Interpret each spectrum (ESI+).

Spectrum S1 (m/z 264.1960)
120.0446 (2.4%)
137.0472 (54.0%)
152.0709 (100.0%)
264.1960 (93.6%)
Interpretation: C16H26NO2+; most likely C16H25NO2 as [M+H]+. No structure assigned. Likely class: Benzene and substituted derivatives. Estimated probability 0.99. Eluted at 6.6 min.
Chance of each structure for C16H25NO2 [M+H]+: 2-ethylhexyl 4-(methylamino)benzoate, CCCCC(CC)COC(=O)c1ccc(NC)cc1: 30% | octan-2-yl 4-(methylamino)benzoate, CCCCCCC(C)OC(=O)c1ccc(NC)cc1: 8% | something else: 62%

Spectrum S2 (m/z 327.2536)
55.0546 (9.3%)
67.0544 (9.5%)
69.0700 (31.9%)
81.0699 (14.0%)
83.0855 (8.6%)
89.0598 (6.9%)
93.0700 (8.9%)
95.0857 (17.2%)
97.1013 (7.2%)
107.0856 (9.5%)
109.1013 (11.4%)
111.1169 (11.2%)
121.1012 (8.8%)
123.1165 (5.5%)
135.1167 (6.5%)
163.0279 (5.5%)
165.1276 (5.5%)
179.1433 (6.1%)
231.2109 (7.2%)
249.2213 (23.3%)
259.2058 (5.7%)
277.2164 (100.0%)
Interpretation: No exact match. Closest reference: FA 18:1;O methyl ester ([M+H-H2O]+ 295.2632), shifted by +31.9898 (+O2). Ion formula C19H35O4+. Treat the relationship as a lead only. Eluted at 6.6 min.

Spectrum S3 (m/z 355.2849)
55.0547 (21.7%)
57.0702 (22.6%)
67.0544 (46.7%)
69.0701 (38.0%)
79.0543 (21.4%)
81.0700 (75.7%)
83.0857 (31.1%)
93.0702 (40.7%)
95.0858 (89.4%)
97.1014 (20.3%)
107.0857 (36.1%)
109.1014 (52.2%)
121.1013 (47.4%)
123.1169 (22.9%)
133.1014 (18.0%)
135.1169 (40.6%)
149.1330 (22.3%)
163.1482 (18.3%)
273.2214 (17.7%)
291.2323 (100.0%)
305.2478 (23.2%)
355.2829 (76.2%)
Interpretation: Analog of MG 18:3; mass difference +2.0157, +H2. Likely C21H38O4, observed as [M+H]+. Probably two more hydrogens (a reduced form); the site is not known. The scaffold is a hypothesis. Eluted at 6.6 min.

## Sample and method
Source given for the study: community of bacterial strains
Instrument: Q Exactive Plus
Medium: marine broth
Material: bacterial culture ethyl acetate extract
Setting: sponge inner cup
Extract: ethyl acetate
Method: Q Exactive Plus, C18, positive mode
Project: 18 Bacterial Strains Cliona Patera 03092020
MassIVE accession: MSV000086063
